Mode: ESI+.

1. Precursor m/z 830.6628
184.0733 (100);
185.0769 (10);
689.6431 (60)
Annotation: Composition C47H93NO8P+; not identified further. Likely class: Glycerophospholipids. Eluted at 9.2 min. CE 23.
Fragment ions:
  184.0733 C5H15NO4P+
  689.6431 C45H85O4+

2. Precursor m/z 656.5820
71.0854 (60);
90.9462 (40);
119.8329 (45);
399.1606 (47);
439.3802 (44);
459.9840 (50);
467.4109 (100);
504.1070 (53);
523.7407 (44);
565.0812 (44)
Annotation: triacylglycerol; TG 36:0; C39H74O6; [M+NH4]+. Sum composition; the individual chains are not resolved. Eluted at 9.3 min. CE 23.
Fragment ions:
  71.0854 C5H11+

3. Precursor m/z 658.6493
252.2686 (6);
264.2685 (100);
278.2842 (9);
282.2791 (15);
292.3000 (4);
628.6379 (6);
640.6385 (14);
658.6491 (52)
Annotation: [M+H-H2O]+ of Cer 18:1;O2/26:1, C44H85NO3 (rule-based lipid annotation). Double-bond positions are not determined. Eluted at 9.3 min. CE 23.
Fragment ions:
  252.2686 C17H34N+
  264.2685 C18H34N+
  278.2842 C19H36N+
  282.2791 C18H36NO+
  292.3000 C20H38N+
  628.6379 C43H82NO+
  640.6385 C44H82NO+
  658.6491 precursor

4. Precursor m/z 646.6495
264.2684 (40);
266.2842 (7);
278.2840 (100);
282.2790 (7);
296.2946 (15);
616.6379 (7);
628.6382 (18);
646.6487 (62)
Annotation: Composition C43H84NO2+; not identified further. Likely class: Sphingolipids. Eluted at 9.5 min. CE 23.
Fragment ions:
  264.2684 C18H34N+
  266.2842 C18H36N+
  278.2840 C19H36N+
  282.2790 C18H36NO+
  296.2946 C19H38NO+
  616.6379 C42H82NO+
  628.6382 C43H82NO+
  646.6487 precursor

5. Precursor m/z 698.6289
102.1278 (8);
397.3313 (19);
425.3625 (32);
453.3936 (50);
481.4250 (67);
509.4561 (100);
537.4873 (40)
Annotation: Ion C42H84NO6+, likely [M+NH4]+ of C42H80O6; structure open. Likely class: Glycerolipids. Eluted at 9.8 min. CE 23.
Fragment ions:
  397.3313 C24H45O4+
  425.3625 C26H49O4+
  453.3936 C28H53O4+
  481.4250 C30H57O4+
  509.4561 C32H61O4+
  537.4873 C34H65O4+

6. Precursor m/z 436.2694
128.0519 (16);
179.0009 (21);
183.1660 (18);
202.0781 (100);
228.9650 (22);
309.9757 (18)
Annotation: No confident match or formula. Eluted at 10.0 min. CE 23.

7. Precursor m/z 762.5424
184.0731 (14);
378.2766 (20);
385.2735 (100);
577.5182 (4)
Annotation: Composition C44H77NO7P+; not identified further. Eluted at 10.2 min. CE 23.
Fragment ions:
  184.0731 C5H15NO4P+
  378.2766 C19H41NO4P+
  385.2735 C25H37O3+
  577.5182 C37H69O4+

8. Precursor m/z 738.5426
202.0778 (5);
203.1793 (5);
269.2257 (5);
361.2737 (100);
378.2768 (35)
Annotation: Ion C42H77NO7P+, likely [M+H]+ of C42H76NO7P; structure open. Likely class: Glycerophospholipids. Eluted at 10.2 min. CE 23.
Fragment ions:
  203.1793 C15H23+
  269.2257 C20H29+
  361.2737 C23H37O3+
  378.2768 C19H41NO4P+

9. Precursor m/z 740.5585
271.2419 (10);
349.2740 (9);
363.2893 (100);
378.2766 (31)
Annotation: Composition C42H79NO7P+; not identified further. Eluted at 10.5 min. CE 23.
Fragment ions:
  271.2419 C20H31+
  349.2740 C22H37O3+
  363.2893 C23H39O3+
  378.2766 C19H41NO4P+

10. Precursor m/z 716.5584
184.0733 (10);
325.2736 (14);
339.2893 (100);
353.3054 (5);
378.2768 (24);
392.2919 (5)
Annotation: Ion C40H79NO7P+, likely [M+H]+ of C40H78NO7P; structure open. Likely class: Glycerophospholipids. Eluted at 10.5 min. CE 23.
Fragment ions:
  184.0733 C5H15NO4P+
  325.2736 C20H37O3+
  339.2893 C21H39O3+
  353.3054 C22H41O3+
  378.2768 C19H41NO4P+
  392.2919 C20H43NO4P+

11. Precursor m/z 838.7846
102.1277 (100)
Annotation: Composition C52H104NO6+; not identified further. Eluted at 10.6 min. CE 23.

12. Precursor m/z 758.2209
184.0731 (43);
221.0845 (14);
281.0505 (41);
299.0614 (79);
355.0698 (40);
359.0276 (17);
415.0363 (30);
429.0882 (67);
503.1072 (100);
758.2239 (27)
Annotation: Unassigned. Eluted at 10.6 min. CE 23.

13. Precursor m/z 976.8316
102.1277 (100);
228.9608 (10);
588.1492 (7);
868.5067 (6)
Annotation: Composition C63H110NO6+; not identified further. Eluted at 10.9 min. CE 23.

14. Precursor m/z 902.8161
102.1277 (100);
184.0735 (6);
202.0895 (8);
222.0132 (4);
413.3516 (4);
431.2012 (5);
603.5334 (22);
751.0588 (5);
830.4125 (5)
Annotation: Composition C57H108NO6+; not identified further. Likely class: Glycerolipids. Eluted at 11.2 min. CE 23.
Fragment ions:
  603.5334 C39H71O4+

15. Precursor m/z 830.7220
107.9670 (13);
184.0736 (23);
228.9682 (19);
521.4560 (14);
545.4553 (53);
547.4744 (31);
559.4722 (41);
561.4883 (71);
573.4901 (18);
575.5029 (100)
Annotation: Level 3: TG 49:4 | C52H92O6 | [M+NH4]+. Eluted at 11.2 min. CE 23.
Fragment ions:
  521.4560 C33H61O4+
  545.4553 C35H61O4+
  559.4722 C36H63O4+
  561.4883 C36H65O4+
  575.5029 C37H67O4+

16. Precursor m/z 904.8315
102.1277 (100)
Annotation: Composition C57H110NO6+; not identified further. Likely class: Glycerolipids. Eluted at 11.4 min. CE 23.

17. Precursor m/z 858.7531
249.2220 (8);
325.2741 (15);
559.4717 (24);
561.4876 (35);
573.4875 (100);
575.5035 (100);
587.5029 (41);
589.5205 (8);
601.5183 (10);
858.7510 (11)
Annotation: Lipid: TG 51:4 (C54H96O6, [M+NH4]+). Sum composition; the individual chains are not resolved. Eluted at 11.5 min. CE 23.
Fragment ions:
  249.2220 C17H29O+
  325.2741 C20H37O3+
  559.4717 C36H63O4+
  561.4876 C36H65O4+
  573.4875 C37H65O4+
  575.5035 C37H67O4+
  587.5029 C38H67O4+
  589.5205 C38H69O4+
  601.5183 C39H69O4+
  858.7510 precursor

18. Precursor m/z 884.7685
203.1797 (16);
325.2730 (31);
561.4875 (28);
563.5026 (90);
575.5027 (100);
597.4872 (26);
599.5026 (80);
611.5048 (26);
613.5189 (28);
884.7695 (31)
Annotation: triacylglycerol; TG 53:5; C56H98O6; [M+NH4]+. Sum composition; the individual chains are not resolved. Eluted at 11.8 min. CE 23.
Fragment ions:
  203.1797 C15H23+
  325.2730 C20H37O3+
  561.4875 C36H65O4+
  563.5026 C36H67O4+
  575.5027 C37H67O4+
  597.4872 C39H65O4+
  599.5026 C39H67O4+
  611.5048 C40H67O4+
  613.5189 C40H69O4+
  884.7695 precursor

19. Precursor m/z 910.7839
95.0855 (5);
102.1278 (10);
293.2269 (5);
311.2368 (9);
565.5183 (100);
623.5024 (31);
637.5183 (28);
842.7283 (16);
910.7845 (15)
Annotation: Composition C58H104NO6+; not identified further. Likely class: Glycerolipids. Eluted at 12.0 min. CE 23.
Fragment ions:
  95.0855 C7H11+
  293.2269 C22H29+
  311.2368 C22H31O+
  565.5183 C36H69O4+
  623.5024 C41H67O4+
  637.5183 C42H69O4+
  910.7845 precursor

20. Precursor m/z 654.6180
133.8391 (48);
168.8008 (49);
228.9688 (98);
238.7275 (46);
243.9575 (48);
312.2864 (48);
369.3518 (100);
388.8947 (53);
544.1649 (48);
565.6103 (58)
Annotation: Lipid: CE 17:1 (C44H76O2, [M+NH4]+). The chain is known only by its carbons and double bonds. Eluted at 12.1 min. CE 23.
Fragment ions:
  369.3518 C27H45+

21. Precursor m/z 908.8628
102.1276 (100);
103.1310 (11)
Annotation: Composition C57H114NO6+; not identified further. Eluted at 12.1 min. CE 23.

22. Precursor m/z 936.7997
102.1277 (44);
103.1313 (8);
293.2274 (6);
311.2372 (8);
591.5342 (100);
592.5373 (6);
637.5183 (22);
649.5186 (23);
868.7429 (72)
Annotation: Composition C60H106NO6+; not identified further. Likely class: Glycerolipids. Eluted at 12.1 min. CE 23.
Fragment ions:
  311.2372 C22H31O+
  591.5342 C38H71O4+
  637.5183 C42H69O4+
  649.5186 C43H69O4+

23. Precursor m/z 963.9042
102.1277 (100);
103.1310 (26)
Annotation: Composition C60H119N2O6+; not identified further. Another ion of the same compound would help confirm this. Eluted at 12.3 min. CE 23.
Fragment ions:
  102.1277 C6H16N+

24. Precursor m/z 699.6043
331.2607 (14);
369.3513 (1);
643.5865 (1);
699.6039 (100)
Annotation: [M+Na]+ of CE 20:2, C47H80O2. Eluted at 12.4 min. CE 23.
Fragment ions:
  331.2607 C20H36NaO2+
  369.3513 C27H45+
  699.6039 precursor

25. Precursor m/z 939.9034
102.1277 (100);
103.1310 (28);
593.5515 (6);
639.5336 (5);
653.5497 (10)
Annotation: Composition C58H119N2O6+; not identified further. Another ion of the same compound would help confirm this. Eluted at 12.6 min. CE 23.
Fragment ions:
  102.1277 C6H16N+

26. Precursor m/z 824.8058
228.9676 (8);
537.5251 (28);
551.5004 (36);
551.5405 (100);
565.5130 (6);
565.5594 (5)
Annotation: Best ion formula, uncertain: C52H106NO5+. Eluted at 12.9 min. CE 23.
Fragment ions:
  537.5251 C35H69O3+
  551.5405 C36H71O3+

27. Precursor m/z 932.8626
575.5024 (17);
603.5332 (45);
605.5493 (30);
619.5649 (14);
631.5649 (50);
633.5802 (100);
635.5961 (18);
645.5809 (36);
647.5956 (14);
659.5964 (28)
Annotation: Composition C59H114NO6+; not identified further. Likely class: Glycerolipids. Eluted at 13.1 min. CE 23.
Fragment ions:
  575.5024 C37H67O4+
  603.5332 C39H71O4+
  605.5493 C39H73O4+
  619.5649 C40H75O4+
  631.5649 C41H75O4+
  633.5802 C41H77O4+
  635.5961 C41H79O4+
  645.5809 C42H77O4+
  647.5956 C42H79O4+
  659.5964 C43H79O4+

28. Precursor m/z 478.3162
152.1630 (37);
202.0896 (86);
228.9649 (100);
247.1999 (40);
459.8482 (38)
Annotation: Not annotated. Eluted at 13.2 min. CE 23.

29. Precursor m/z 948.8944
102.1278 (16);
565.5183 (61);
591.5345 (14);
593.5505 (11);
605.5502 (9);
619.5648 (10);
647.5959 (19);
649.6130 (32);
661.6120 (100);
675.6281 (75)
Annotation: Composition C60H118NO6+; not identified further. Likely class: Glycerolipids. Eluted at 13.6 min. CE 23.
Fragment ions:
  565.5183 C36H69O4+
  591.5345 C38H71O4+
  593.5505 C38H73O4+
  605.5502 C39H73O4+
  619.5648 C40H75O4+
  647.5959 C42H79O4+
  649.6130 C42H81O4+
  661.6120 C43H81O4+
  675.6281 C44H83O4+

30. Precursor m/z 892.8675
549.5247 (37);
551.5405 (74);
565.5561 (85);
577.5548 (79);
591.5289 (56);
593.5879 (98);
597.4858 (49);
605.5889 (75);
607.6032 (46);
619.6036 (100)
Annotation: Composition C57H114NO5+; not identified further. Likely class: Glycerolipids. Eluted at 13.6 min. CE 23.
Fragment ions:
  549.5247 C36H69O3+
  551.5405 C36H71O3+
  565.5561 C37H73O3+
  577.5548 C38H73O3+
  593.5879 C39H77O3+
  607.6032 C40H79O3+
  619.6036 C41H79O3+

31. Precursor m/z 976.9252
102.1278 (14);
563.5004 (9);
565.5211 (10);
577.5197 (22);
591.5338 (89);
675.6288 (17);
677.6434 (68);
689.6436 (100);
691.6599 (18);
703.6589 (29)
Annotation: Composition C62H122NO6+; not identified further. Likely class: Glycerolipids. Eluted at 14.0 min. CE 23.
Fragment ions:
  577.5197 C37H69O4+
  591.5338 C38H71O4+
  675.6288 C44H83O4+
  677.6434 C44H85O4+
  689.6436 C45H85O4+
  691.6599 C45H87O4+
  703.6589 C46H87O4+

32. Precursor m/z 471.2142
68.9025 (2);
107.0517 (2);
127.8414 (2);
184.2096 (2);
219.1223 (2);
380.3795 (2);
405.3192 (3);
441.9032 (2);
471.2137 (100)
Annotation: No confident match or formula. Eluted at 14.2 min. CE 23.

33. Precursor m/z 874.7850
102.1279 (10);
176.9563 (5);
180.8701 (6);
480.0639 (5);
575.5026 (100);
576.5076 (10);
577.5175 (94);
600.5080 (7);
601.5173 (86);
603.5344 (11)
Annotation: Composition C55H104NO6+; not identified further. Likely class: Glycerolipids. Eluted at 17.1 min. CE 23.
Fragment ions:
  575.5026 C37H67O4+
  577.5175 C37H69O4+
  601.5173 C39H69O4+
  603.5344 C39H71O4+

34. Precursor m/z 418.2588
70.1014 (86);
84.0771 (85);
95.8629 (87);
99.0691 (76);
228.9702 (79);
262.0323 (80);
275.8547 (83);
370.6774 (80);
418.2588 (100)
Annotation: Not annotated. Eluted at 18.3 min. CE 23.

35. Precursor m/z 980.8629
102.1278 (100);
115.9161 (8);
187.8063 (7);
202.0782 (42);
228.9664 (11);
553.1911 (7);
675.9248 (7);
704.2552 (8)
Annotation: Unassigned. Eluted at 19.8 min. CE 23.

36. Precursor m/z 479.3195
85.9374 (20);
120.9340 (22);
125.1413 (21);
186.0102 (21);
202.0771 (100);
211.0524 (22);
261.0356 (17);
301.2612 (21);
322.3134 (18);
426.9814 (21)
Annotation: No annotation. Eluted at 20.6 min. CE 23.

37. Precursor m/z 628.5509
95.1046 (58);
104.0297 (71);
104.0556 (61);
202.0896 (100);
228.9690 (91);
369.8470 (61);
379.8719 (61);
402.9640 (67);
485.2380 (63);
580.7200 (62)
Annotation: No confident match or formula. Eluted at 21.0 min. CE 23.

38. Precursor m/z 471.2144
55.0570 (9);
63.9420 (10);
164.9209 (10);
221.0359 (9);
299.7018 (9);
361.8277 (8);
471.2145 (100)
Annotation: Unknown. Eluted at 22.4 min. CE 23.

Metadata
Organism or sample type: Homo sapiens
Mass spectrometer: Thermo Orbitrap Exploris 240
Study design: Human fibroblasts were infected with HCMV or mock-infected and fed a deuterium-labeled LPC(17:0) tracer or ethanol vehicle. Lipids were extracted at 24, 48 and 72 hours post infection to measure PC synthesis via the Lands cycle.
Treatment: HCMV infection (TB40/E-GFP)
Strain: HFF-hTERT fibroblasts
Material: cultured fibroblast cells
Time: 72 hours post infection
Title: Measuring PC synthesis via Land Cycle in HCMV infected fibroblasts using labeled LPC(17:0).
